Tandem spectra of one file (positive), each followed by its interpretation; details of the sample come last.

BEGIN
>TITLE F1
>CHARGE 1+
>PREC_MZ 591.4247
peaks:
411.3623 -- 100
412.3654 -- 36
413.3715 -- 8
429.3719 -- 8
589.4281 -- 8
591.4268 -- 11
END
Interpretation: Fragment formulas: 429.3719 C29H49O2+, 411.3623 C29H47O+. C35H59O7+; most likely C35H58O7 as [M+H]+. No structure assigned. Estimated probability 0.95. Retention 428 s.
Candidates for C35H58O7 [M+H]+, with the chance of each: CCC(CCC(C)C1CCC2C3C(=O)C=C4CC(OC5OC(CO)C(O)C(O)C5O)CCC4(C)C3CCC12C)C(C)C, p=47% | something else, p=53%

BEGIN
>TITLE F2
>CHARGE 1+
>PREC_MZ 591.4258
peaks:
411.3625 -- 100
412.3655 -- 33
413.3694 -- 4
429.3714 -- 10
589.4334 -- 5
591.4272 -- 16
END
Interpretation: Main product ions: 429.3714 C29H49O2+, 411.3625 C29H47O+. C35H59O7+; most likely C35H58O7 as [M+H]+. No structure assigned. Estimated probability 0.95. Retention 429 s.
Candidates for C35H58O7 [M+H]+, with the chance of each: CCC(CCC(C)C1CCC2C3C(=O)C=C4CC(OC5OC(CO)C(O)C(O)C5O)CCC4(C)C3CCC12C)C(C)C, p=47% | something else, p=53%

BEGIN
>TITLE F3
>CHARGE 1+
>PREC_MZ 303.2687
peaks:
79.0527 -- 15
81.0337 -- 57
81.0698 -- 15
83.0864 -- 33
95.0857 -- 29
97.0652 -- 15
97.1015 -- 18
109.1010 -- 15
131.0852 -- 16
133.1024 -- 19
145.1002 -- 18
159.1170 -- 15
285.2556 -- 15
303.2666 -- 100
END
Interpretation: The ion is C21H35O+. Estimated probability 1.00. Retention 435 s.
Candidates for C21H34O [M+H]+, with the chance of each: 2-[(8Z,11Z)-heptadeca-8,11-dienyl]furan, CCCCCC=CCC=CCCCCCCCc1ccco1, p=11% | something else, p=89%

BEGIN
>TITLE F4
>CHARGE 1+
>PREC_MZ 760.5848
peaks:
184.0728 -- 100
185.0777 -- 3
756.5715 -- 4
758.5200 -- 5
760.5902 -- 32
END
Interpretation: Lipid: PC 34:1 (C42H82NO8P, [M+H]+). Retention 461 s.

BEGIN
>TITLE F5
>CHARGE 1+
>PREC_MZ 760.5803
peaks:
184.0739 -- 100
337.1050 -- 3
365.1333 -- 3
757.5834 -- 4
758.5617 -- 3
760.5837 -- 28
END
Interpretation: [M+H]+ of PC 34:1, C42H82NO8P (rule-based lipid annotation). Sum composition; the individual chains are not resolved. Retention 464 s.

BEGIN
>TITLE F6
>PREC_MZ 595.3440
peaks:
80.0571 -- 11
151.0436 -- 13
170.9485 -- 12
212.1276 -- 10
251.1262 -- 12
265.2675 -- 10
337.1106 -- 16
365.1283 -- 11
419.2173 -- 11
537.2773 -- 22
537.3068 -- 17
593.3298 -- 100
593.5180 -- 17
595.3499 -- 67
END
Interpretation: No confident match or formula. Retention 473 s.

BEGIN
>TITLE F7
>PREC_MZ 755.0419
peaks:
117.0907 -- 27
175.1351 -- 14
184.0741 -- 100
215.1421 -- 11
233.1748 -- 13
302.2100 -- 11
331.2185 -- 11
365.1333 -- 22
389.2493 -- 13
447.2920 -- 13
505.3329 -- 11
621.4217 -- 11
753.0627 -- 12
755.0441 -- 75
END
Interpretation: Not annotated. Retention 502 s.

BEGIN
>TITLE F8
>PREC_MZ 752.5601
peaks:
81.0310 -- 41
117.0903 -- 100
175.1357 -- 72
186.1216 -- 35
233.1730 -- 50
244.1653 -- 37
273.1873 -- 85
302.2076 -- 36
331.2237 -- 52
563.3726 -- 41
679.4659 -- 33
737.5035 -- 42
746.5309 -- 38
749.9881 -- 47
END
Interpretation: Unknown. Retention 503 s.

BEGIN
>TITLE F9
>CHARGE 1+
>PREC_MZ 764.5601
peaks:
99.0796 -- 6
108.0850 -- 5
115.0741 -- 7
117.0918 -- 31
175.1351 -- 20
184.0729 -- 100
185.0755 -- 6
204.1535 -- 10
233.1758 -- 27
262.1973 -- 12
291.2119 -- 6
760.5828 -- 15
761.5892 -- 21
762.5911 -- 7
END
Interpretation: Fragments: 233.1758 C12H25O4+, 184.0729 C5H15NO4P+, 117.0918 C6H13O2+. ether phosphatidylcholine; PC O-36:6; C44H78NO7P; [M+H]+. Retention 512 s.

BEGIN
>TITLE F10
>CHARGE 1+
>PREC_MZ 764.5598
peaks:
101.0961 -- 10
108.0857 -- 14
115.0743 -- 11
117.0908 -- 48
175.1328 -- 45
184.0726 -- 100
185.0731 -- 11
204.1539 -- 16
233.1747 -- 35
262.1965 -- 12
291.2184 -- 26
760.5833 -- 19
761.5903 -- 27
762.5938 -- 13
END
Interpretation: Fragment formulas: 184.0726 C5H15NO4P+, 117.0908 C6H13O2+. ether phosphatidylcholine; PC O-36:6; C44H78NO7P; [M+H]+. Retention 514 s.

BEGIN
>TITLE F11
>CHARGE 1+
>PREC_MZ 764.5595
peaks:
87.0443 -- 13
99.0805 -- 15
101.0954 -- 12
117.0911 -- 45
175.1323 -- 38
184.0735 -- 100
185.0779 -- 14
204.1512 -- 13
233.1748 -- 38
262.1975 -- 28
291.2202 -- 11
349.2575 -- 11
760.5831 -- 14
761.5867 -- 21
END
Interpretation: Fragments: 184.0735 C5H15NO4P+, 175.1323 C9H19O3+, 117.0911 C6H13O2+. Lipid: PC O-36:6 (C44H78NO7P, [M+H]+). Retention 515 s.

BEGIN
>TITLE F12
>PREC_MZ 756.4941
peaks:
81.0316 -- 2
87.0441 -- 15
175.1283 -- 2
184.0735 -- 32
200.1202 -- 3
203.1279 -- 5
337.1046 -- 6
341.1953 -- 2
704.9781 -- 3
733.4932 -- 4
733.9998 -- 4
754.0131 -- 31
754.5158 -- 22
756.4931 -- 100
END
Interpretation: Not annotated. Retention 523 s.

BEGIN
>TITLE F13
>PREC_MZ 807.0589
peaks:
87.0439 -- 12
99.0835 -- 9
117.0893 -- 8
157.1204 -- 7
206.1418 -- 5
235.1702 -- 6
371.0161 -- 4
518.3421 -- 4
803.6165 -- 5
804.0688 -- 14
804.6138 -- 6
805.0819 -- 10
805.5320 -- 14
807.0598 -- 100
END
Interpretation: Unassigned. Retention 566 s.

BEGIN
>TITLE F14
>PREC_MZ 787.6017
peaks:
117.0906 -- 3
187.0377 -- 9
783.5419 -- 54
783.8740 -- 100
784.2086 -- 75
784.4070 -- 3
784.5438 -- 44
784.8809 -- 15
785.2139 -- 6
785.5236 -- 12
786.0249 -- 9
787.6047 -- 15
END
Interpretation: No annotation. Retention 593 s.

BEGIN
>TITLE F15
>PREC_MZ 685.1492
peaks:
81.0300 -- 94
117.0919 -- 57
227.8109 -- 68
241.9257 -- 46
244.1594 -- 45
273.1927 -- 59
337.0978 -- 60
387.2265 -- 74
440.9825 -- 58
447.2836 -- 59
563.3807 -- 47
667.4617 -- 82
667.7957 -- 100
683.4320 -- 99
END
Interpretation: No annotation. Retention 606 s.

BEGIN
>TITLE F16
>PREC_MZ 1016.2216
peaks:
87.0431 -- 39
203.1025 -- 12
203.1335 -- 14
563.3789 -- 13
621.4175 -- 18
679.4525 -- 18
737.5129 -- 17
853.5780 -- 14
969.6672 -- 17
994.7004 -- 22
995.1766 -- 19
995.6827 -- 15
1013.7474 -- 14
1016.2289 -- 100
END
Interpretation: Unknown. Retention 612 s.

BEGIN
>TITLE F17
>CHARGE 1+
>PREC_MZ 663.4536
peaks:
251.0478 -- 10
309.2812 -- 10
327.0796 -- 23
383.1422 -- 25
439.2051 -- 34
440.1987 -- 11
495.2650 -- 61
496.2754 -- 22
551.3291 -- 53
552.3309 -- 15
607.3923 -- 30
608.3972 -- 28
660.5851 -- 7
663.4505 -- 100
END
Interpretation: Assigned ions: 551.3291 C34H48O4P+, 495.2650 C30H40O4P+. Formula C42H63O4P, ion [M+H]+. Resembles Tris(2,4-di-tert-butylphenyl)phosphate (CC(C)(C)c1ccc(OP(=O)(Oc2ccc(C(C)(C)C)cc2C(C)(C)C)Oc2ccc(C(C)(C)C)cc2C(C)(C)C)c(C(C)(C)C)c1) but not peak for peak; possibly an isomer. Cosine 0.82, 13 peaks. Retention 616 s.

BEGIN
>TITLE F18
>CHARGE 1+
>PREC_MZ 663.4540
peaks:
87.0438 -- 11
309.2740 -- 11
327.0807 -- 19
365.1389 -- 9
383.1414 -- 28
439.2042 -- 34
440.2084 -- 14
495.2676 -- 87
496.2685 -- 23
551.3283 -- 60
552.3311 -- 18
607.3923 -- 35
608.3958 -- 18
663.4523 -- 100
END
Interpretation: Fragment formulas: 607.3923 C38H56O4P+, 551.3283 C34H48O4P+, 495.2676 C30H40O4P+, 439.2042 C26H32O4P+, 383.1414 C22H24O4P+. Level 3: C42H63O4P | [M+H]+ | Tris(2,4-di-tert-butylphenyl)phosphate or isomer | CC(C)(C)c1ccc(OP(=O)(Oc2ccc(C(C)(C)C)cc2C(C)(C)C)Oc2ccc(C(C)(C)C)cc2C(C)(C)C)c(C(C)(C)C)c1. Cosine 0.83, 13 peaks. Retention 617 s.

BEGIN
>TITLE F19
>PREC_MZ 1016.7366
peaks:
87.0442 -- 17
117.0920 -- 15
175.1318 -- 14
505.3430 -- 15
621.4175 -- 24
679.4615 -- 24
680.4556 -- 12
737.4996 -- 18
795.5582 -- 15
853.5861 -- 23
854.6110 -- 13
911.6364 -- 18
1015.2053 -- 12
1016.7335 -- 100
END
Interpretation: No confident match or formula. Retention 621 s.

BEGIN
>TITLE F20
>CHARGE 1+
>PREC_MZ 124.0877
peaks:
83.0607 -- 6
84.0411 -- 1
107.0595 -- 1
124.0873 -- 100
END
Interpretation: Peaks explained: 107.0595 C6H7N2+, 83.0607 C4H7N2+. The ion is C6H10N3+. Class: Diazines. Estimated probability 1.00. Retention 658 s.

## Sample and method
Sample origin: Homo sapiens
MS platform: maXis
Preparation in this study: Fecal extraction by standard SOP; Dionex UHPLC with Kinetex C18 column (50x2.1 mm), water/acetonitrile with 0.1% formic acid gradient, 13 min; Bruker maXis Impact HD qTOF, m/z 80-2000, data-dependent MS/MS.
Material: feces
Dataset: Danone fermentation study
Keywords: fecal, fermentation, fermented foods
